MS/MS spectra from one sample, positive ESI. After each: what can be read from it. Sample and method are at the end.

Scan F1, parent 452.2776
strong (>30%): 311.2576 [C19H35O3+] 104.1069 [C5H14NO+] 86.0964 [C5H12N+] 69.0699 [C5H9+] 125.0001 [C2H6O4P+]
medium (5-30%): 62.0603 [C2H8NO+] 55.0544 [C4H7+] 184.0730 [C5H15NO4P+] 95.0853 [C7H11+] 67.0542 [C5H7+] 57.0701 [C4H9+] 85.0283 [C4H5O2+] 98.9840 [H4O4P+] 83.0855 [C6H11+] 81.0699 [C6H9+] 57.0336 [C3H5O+] 60.0809 [C3H10N+] 121.1009 [C9H13+] 79.0542 [C6H7+] 97.1011 [C7H13+] 181.0259 [C5H10O5P+] 105.0696 [C8H9+] 155.0098 [C3H8O5P+] 91.0541 [C7H7+] 93.0698 [C7H9+] 135.1169 [C10H15+] 109.1013 [C8H13+] 391.2218
Result: Ion formula C21H43NO7P+; adduct and structure open. Likely class: Glycerophospholipids. Confidence 1.00. It comes off at 7.0 min.

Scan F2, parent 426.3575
strong (>30%): 85.0283 [C4H5O2+] 426.3572 [precursor] 285.2420 [C17H33O3+]
medium (5-30%): 60.0809 [C3H10N+] 62.0602 [C2H8NO+] 57.0701 [C4H9+] 71.0855 [C5H11+] 95.0854 [C7H11+] 57.0337 [C3H5O+] 254.2477 [C16H32NO+] 69.0698 [C5H9+]
weak (<5%): 109.1010 [C8H13+] 81.0700 [C6H9+] 67.0542 85.1011 365.2074 97.1011 83.0854 155.0107 98.9840 367.2821 55.0545
Result: [M+H]+ of CAR 18:1, C25H47NO4 (rule-based lipid annotation). It comes off at 7.0 min.

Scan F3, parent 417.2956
strong (>30%): 145.0607 [C5H9N2O3+] 106.0498 [C3H8NO3+] 312.2531 [C18H34NO3+] 399.2845 [C21H39N2O5+ (H2O lost)] 60.0446 [C2H6NO+] 116.0341 [C4H6NO3+]
medium (5-30%): 284.2578 [C17H34NO2+] 381.2737 [C21H37N2O4+ (2 H2O lost)] 266.2477 [C17H32NO+] 69.0699 [C5H9+] 83.0854 [C6H11+] 163.0714 [C5H11N2O4+] 81.0698 [C6H9+] 57.0701 [C4H9+] 70.0287 [C3H4NO+] 88.0394 [C3H6NO2+] 55.0544 [C4H7+] 97.1012 [C7H13+] 95.0855 [C7H11+] 121.1008 [C9H13+] 237.2204 [C16H29O+] 71.0855 [C5H11+] 109.1012 [C8H13+] 67.0543 [C5H7+] 135.1167 [C10H15+]
weak (<5%): 93.0698 [C7H9+] 187.0707 [C7H11N2O4+] 79.0542 [C6H7+]
Result: Likely formula C21H40N2O6 ([M+H]+, ion C21H41N2O6+). Confidence 0.98. It comes off at 7.2 min.
Possible structures for C21H40N2O6 [M+H]+ (probability): CCCCCCCCCCCCCC(O)CC(=O)NCC(=O)NC(CO)C(=O)O (in silico) 0.15; CC(C)CCCCCCCCCCC(O)CC(=O)NCC(=O)NC(CO)C(=O)O (in silico) 0.06; something else 0.79

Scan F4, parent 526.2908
strong (>30%): 385.2725 [C25H37O3+] 84.0806 [C5H10N+] 62.0602 [C2H8NO+] 184.1694 [C11H22NO+] 91.0540 [C7H7+] 79.0541 [C6H7+] 67.0543 [C5H7+] 81.0698 [C6H9+]
medium (5-30%): 93.0698 [C7H9+] 95.0855 [C7H11+] 98.9841 [H4O4P+] 105.0700 [C8H9+] 57.0701 [C4H9+] 55.0545 [C4H7+] 57.0336 [C3H5O+] 131.0855 [C10H11+] 88.0393 [C3H6NO2+] 341.3036 [C21H41O3+] 86.0964 119.0858 [C9H11+] 107.0853 [C8H11+] 155.0103 [C3H8O5P+] 83.0856 [C6H11+] 127.1117 [C8H15O+] 121.1011 [C9H13+] 69.0701 [C5H9+] 145.1009 [C11H13+] 117.0550 [C5H9O3+]
Result: lysophosphatidylethanolamine; LPE 22:6; C27H44NO7P; [M+H]+. The chain is known only by its carbons and double bonds. It comes off at 7.2 min.

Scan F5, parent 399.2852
strong (>30%): 145.0608 [C5H9N2O3+] 116.0342 [C4H6NO3+]
medium (5-30%): 399.2850 [precursor] 381.2742 [C21H37N2O4+ (H2O lost)] 70.0288 [C3H4NO+] 296.2950 [C19H38NO+] 187.0715 [C7H11N2O4+] 69.0699 [C5H9+] 55.0545 [C4H7+] 83.0855 [C6H11+]
weak (<5%): 84.0808 [C5H10N+] 57.0701 [C4H9+] 97.1012 [C7H13+] 60.0445 71.0856 98.0962 81.0698 85.0284 69.0449
Result: Ion formula C21H39N2O5+; adduct and structure open. Likely class: Carboxylic acids and derivatives. Confidence 0.92. It comes off at 7.2 min.

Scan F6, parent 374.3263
strong (>30%): 151.0754 [C9H11O2+] 189.0915 191.1065 150.0673 81.0699 [C6H9+] 95.0854 [C7H11+] 105.0700 [C8H9+]
medium (5-30%): 356.2336 93.0698 [C7H9+] 74.0963 [C4H12N+] 152.0827 [C9H12O2+•] 67.0544 [C5H7+] 79.0542 [C6H7+] 91.0541 [C7H7+] 122.0728 [C8H10O+•] 356.3127 86.0601 [C4H8NO+] 163.0756 57.0701 [C4H9+] 107.0853 [C8H11+] 374.3291 [precursor] 121.1017 [C9H13+] 203.1060 109.1013 [C8H13+] 123.1172 [C9H15+] 206.1289 132.0654 [C5H10NO3+] 149.0958 [C10H13O+]
Result: Level 4: C21H44NO4+. It comes off at 7.3 min.

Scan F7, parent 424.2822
strong (>30%): 252.2683 [C17H34N+] 424.2813 [precursor] 270.2789 [C17H36NO+] 406.2711 [C20H41NO5P+ (H2O lost)]
medium (5-30%): 84.0808 [C5H10N+] 55.0545 85.0283 69.0698 [C5H9+] 98.9841 [H4O4P+] 155.0106 [C3H8O5P+] 67.0544 [C5H7+] 81.0697 [C6H9+] 95.0852 [C7H11+] 56.0497 70.0652 [C4H8N+] 83.0853 [C6H11+] 350.2455 [C17H37NO4P+ (C3H6O2 lost)] 58.0653
weak (<5%): 57.0700 71.0856 [C5H11+] 98.0967 [C6H12N+] 81.0333 57.0336 97.1010 [C7H13+] 107.0853 89.0213 93.0695 79.0543 [C6H7+]
Result: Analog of LPE O-16:1; mass difference -14.0157, -CH2. Ion C20H43NO6P+, neutral C20H42NO6P. Reads as one CH2 fewer (demethylated form or lower homolog). The scaffold is a hypothesis. It comes off at 7.3 min.

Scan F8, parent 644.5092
strong (>30%): 277.2162 [C18H29O2+] 67.0543 [C5H7+] 81.0698 [C6H9+] 93.0698 [C7H9+] 95.0854 [C7H11+] 135.1167 [C10H15+] 107.0855 [C8H11+] 295.2269 [C18H31O3+] 79.0541 [C6H7+] 121.1013 [C9H13+] 109.1011 [C8H13+] 313.2370 [C18H33O4+] 55.0545 [C4H7+]
medium (5-30%): 259.2047 [C18H27O+] 97.1011 [C7H13+] 91.0542 [C7H7+] 69.0700 [C5H9+] 83.0854 [C6H11+] 147.1166 [C11H15+] 279.2315 [C18H31O2+] 85.0647 [C5H9O+] 149.1324 [C11H17+] 145.1014 [C11H13+] 133.1013 [C10H13+] 119.0854 [C9H11+] 105.0697 [C8H9+] 125.0959 [C8H13O+] 161.1326 [C12H17+]
Result: Likely formula C36H66O8 ([M+NH4]+, ion C36H70NO8+). Likely class: Fatty Acyls. Confidence 0.95. It comes off at 7.4 min.

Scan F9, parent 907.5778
strong (>30%): 313.2734 [C19H37O3+] 454.2925 [C21H45NO7P+] 436.2820 [C21H43NO6P+]
medium (5-30%): 62.0602 [C2H8NO+] 57.0701 [C4H9+] 71.0856 [C5H11+] 95.0855 [C7H11+] 282.2785 [C18H36NO+] 85.1011 [C6H13+] 393.2398 81.0697 [C6H9+] 155.0103 [C3H8O5P+]
weak (<5%): 109.1012 [C8H13+] 97.1009 67.0543 786.1421 123.1171 314.2762 83.0855 790.1304 586.1359 722.4354 98.9846 57.0337 119.0003 66.0620
Result: Ion formula C42H89N2O14P2+; adduct and structure open. Likely class: Glycerophospholipids. Confidence 0.99. It comes off at 7.4 min.

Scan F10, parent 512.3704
strong (>30%): 104.1070 [C5H14NO+] 512.3716 [precursor]
medium (5-30%): 86.0964 [C5H12N+] 340.2925 184.0734 [C5H15NO4P+] 124.9998 [C2H6O4P+] 339.2892 98.9844 [H4O4P+] 60.0810 [C3H10N+] 69.0701 [C5H9+] 95.0854 [C7H11+] 55.0545 [C4H7+] 83.0855 [C6H11+]
weak (<5%): 71.0729 155.0103 [C3H8O5P+] 81.0697 97.1011 145.0854 57.0701 67.0544 71.0856 57.0337 181.0264 109.1013
Result: Likely formula C25H54NO7P ([M+H]+, ion C25H55NO7P+). Likely class: Glycerophospholipids. Confidence 0.90. It comes off at 7.4 min.
Possible structures for C25H54NO7P [M+H]+ (probability): 1-O-(2-methoxyhexadecyl)-glycerol-3-phosphocholine, CCCCCCCCCCCCCCC(COCC(O)COP(=O)([O-])OCC[N+](C)(C)C)OC 0.30; something else 0.70

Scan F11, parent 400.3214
strong (>30%): 105.0701 [C8H9+] 74.0965 [C4H12N+] 57.0702 [C4H9+] 122.0965 [C8H12N+] 91.0543 [C7H7+] 79.0543 [C6H7+] 85.0284 [C4H5O2+] 67.0544 [C5H7+] 81.0698 [C6H9+]
medium (5-30%): 93.0699 [C7H9+] 119.0855 [C9H11+] 131.0857 [C10H11+] 129.0700 [C10H9+] 95.0854 [C7H11+] 55.0545 [C4H7+] 145.0609 171.1170 [C13H15+] 117.0701 [C9H9+] 72.0810 [C4H10N+] 145.1015 [C11H13+] 69.0700 [C5H9+] 147.1171 [C11H15+] 143.0856 [C11H11+] 159.1166 [C12H15+] 107.0857 [C8H11+] 109.1012 [C8H13+] 155.0852 [C12H11+] 133.1013 [C10H13+]
Result: Best ion formula, uncertain: C26H42NO2+. Confidence 0.74. It comes off at 7.5 min.

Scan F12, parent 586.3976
strong (>30%): 123.0441 [C7H7O2+] 393.3373 [C25H45O3+]
medium (5-30%): 375.3253 [C25H43O2+] 147.0443 [C9H7O2+] 361.2728 [C23H37O3+] 104.1068 57.0701 [C4H9+] 86.0964 71.0855 [C5H11+] 69.0699 [C5H9+] 55.0545 [C4H7+]
weak (<5%): 392.3222 189.0550 [C11H9O3+] 137.0595 [C8H9O2+] 83.0854 84.0806 161.0594 149.0600 81.0698 70.0650 59.9045
Result: Likely formula C31H52O9 ([M+NH4]+, ion C31H56NO9+). Confidence 0.94. It comes off at 7.6 min.

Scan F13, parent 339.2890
strong (>30%): 339.2887 [precursor] 69.0700 [C5H9+] 55.0545 [C4H7+]
medium (5-30%): 83.0853 [C6H11+] 81.0700 [C6H9+] 95.0854 [C7H11+] 57.0700 [C4H9+] 57.0337 [C3H5O+] 97.1013 [C7H13+] 67.0543 [C5H7+] 109.1011 [C8H13+] 121.1012 [C9H13+] 79.0541 [C6H7+] 135.1166 [C10H15+] 93.0698 [C7H9+] 107.0856 [C8H11+]
Result: Ion formula C21H39O3+; adduct and structure open. Likely class: Glycerolipids. Possibly formed in the source. Confidence 1.00. It comes off at 7.6 min.

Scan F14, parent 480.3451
strong (>30%): 104.1069 [C5H14NO+] 480.3447 [precursor] 86.0964 [C5H12N+] 339.2886 [C21H39O3+] 124.9998 [C2H6O4P+] 184.0732 [C5H15NO4P+]
medium (5-30%): 62.0602 [C2H8NO+] 60.0809 [C3H10N+] 69.0699 [C5H9+] 55.0545 [C4H7+] 181.0259 [C5H10O5P+] 98.9841 [H4O4P+] 71.0729 83.0854 [C6H11+] 308.2947 [C20H38NO+] 95.0855 [C7H11+] 81.0698 [C6H9+] 67.0543 [C5H7+] 240.0993 [C8H19NO5P+] 97.1013 [C7H13+] 57.0336 [C3H5O+] 57.0701 [C4H9+] 93.0697 [C7H9+]
weak (<5%): 109.1010 [C8H13+] 155.0098 [C3H8O5P+] 121.1010 [C9H13+] 79.0542 135.1169
Result: Likely formula C24H50NO6P ([M+H]+, ion C24H51NO6P+). Likely class: Glycerophospholipids. Confidence 0.89. It comes off at 7.6 min.

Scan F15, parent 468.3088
strong (>30%): 327.2889 [C20H39O3+] 57.0701 [C4H9+]
medium (5-30%): 62.0602 [C2H8NO+] 71.0855 [C5H11+] 155.0104 [C3H8O5P+] 98.9842 [H4O4P+] 313.2726 [C19H37O3+] 85.1011 [C6H13+] 95.0855 [C7H11+] 314.2761 81.0700 [C6H9+] 296.2949 [C19H38NO+] 109.1011 [C8H13+] 57.0337 [C3H5O+] 83.0855 [C6H11+] 407.2559 [C20H40O6P+ (C2H7NO lost)] 67.0543 [C5H7+]
weak (<5%): 69.0699 [C5H9+] 450.2958 [C22H45NO6P+ (H2O lost)] 468.3105 [precursor] 55.0544 97.1014 216.0623 111.1171 89.0596 104.1073 454.9158 217.8338
Result: Level 3: LPE 17:0 | C22H46NO7P | [M+H]+. It comes off at 7.8 min.

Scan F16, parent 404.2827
strong (>30%): 340.2840 [C20H38NO3+ (CH4OS lost)] 166.0531 [C5H12NO3S+] 74.0236 [C2H4NO2+] 56.0497 [C3H6N+]
medium (5-30%): 75.0262 149.0264 [C5H9O3S+] 294.2784 [C19H36NO+] 105.0698 [C8H9+] 102.0549 [C4H8NO2+] 57.0701 [C4H9+] 404.2837 [precursor] 264.2679 [C18H34N+] 340.2426 95.0856 [C7H11+] 67.0544 [C5H7+] 55.0544 [C4H7+]
weak (<5%): 274.9117 121.0651 [C8H9O+] 77.0757 71.0856 [C5H11+] 127.8606 81.0699 245.7352 96.0804
Result: Likely formula C21H41NO4S ([M+H]+, ion C21H42NO4S+). Likely class: Carboxylic acids and derivatives. Confidence 0.99. It comes off at 7.8 min.
Possible structures for C21H41NO4S [M+H]+ (probability): 2-(hexadecanoylamino)-4-methylsulfinylbutanoic acid, CCCCCCCCCCCCCCCC(=O)NC(CCS(C)=O)C(=O)O (in silico) 0.16; something else 0.84

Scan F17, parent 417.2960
strong (>30%): 145.0607 [C5H9N2O3+] 106.0498 [C3H8NO3+] 312.2532 [C18H34NO3+] 116.0342 [C4H6NO3+] 60.0445 [C2H6NO+] 399.2843 [C21H39N2O5+ (H2O lost)]
medium (5-30%): 237.2212 [C16H29O+] 381.2746 [C21H37N2O4+ (2 H2O lost)] 69.0698 [C5H9+] 83.0854 [C6H11+] 284.2583 [C17H34NO2+] 97.1011 [C7H13+] 55.0545 [C4H7+] 81.0697 [C6H9+] 70.0287 [C3H4NO+] 266.2479 [C17H32NO+] 88.0393 [C3H6NO2+] 163.0710 [C5H11N2O4+] 67.0543 [C5H7+] 93.0697 [C7H9+] 57.0701 [C4H9+] 79.0539 [C6H7+] 95.0853 [C7H11+] 71.0854 [C5H11+] 91.0543 [C7H7+] 123.0441 [C7H7O2+] 187.0714 [C7H11N2O4+] 121.1008 [C9H13+]
Result: Likely formula C21H40N2O6 ([M+H]+, ion C21H41N2O6+). Likely class: Carboxylic acids and derivatives. Confidence 0.97. It comes off at 7.9 min.
Possible structures for C21H40N2O6 [M+H]+ (probability): CCCCCCCCCCCCCC(O)CC(=O)NCC(=O)NC(CO)C(=O)O (in silico) 0.15; CC(C)CCCCCCCCCCC(O)CC(=O)NCC(=O)NC(CO)C(=O)O (in silico) 0.06; something else 0.79

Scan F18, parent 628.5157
strong (>30%): 81.0698 [C6H9+] 95.0855 [C7H11+] 279.2314 [C18H31O2+] 67.0543 [C5H7+] 109.1012 [C8H13+] 297.2417 [C18H33O3+] 123.0438 [C7H7O2+]
medium (5-30%): 93.0699 [C7H9+] 79.0543 [C6H7+] 123.1167 [C9H15+] 69.0699 [C5H9+] 121.1012 [C9H13+] 55.0544 [C4H7+] 261.2207 [C18H29O+] 107.0855 [C8H11+] 135.1165 [C10H15+] 83.0855 [C6H11+] 435.3434 137.1322 [C10H17+] 147.1166 [C11H15+] 165.1279 [C11H17O+] 119.0860 [C9H11+] 243.2097 [C18H27+] 417.3369 593.4789 [C36H65O6+ (H2O + NH3 lost)] 105.0702 [C8H9+] 97.1010 [C7H13+] 133.1009 [C10H13+]
Result: Likely formula C36H66O7 ([M+NH4]+, ion C36H70NO7+). Confidence 0.93. It comes off at 8.0 min.

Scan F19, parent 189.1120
strong (>30%): 127.0753 [C7H11O2+ (C2H6O2 lost)] 57.0701 [C4H9+] 85.0648 [C5H9O+] 81.0700 [C6H9+] 57.0337 [C3H5O+] 153.0911 [C9H13O2+ (2 H2O lost)]
medium (5-30%): 69.0700 [C5H9+] 55.0544 [C4H7+] 83.0854 [C6H11+] 85.0284 [C4H5O2+] 79.0542 [C6H7+] 93.0699 [C7H9+ (C2H8O4 lost)] 61.0286 [C2H5O2+] 171.1016 [C9H15O3+ (H2O lost)] 99.0800 [C6H11O+ (C3H6O3 lost)] 73.0283 [C3H5O2+] 111.0807 [C7H11O+ (C2H6O3 lost)] 141.0905 [C8H13O2+ (CH4O2 lost)] 121.9727 183.2145 67.0541 [C5H7+] 83.0491 [C5H7O+] 91.0544 [C7H7+ (C2H10O4 lost)] 84.0809 69.0334 [C4H5O+] 162.9261 120.9644 71.0492 [C4H7O+]
Result: Ion formula C9H17O4+; adduct and structure open. Possibly formed in the source. Confidence 0.99. It comes off at 8.1 min.

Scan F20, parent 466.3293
strong (>30%): 294.3154 [C20H40N+] 466.3285 [precursor] 312.3260 [C20H42NO+] 448.3178 [C23H47NO5P+ (H2O lost)]
medium (5-30%): 84.0808 [C5H10N+] 55.0545 [C4H7+] 155.0105 [C3H8O5P+] 98.9841 [H4O4P+] 88.0392 [C3H6NO2+] 133.1012 [C10H13+] 56.0497 [C3H6N+] 69.0699 [C5H9+] 83.0854 [C6H11+] 57.0700 [C4H9+] 70.0652 [C4H8N+] 58.0654 [C3H8N+] 71.0855 [C5H11+] 67.0544 [C5H7+] 294.3492
weak (<5%): 95.0855 [C7H11+] 151.0746 [C9H11O2+] 57.0337 [C3H5O+] 313.2714 392.2892 81.0700 91.0543 72.0807 112.1122
Result: Likely formula C23H48NO6P ([M+H]+, ion C23H49NO6P+). Likely class: Glycerophospholipids. Confidence 0.96. It comes off at 8.2 min.

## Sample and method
Organism or sample type: Mus musculus
Mass spectrometer: Q Exactive
Material: feces
Method: Q Exactive
Strain: C57BL/6J
Data set: Hyperglycemic Gut Antibiotic Resilience
Repository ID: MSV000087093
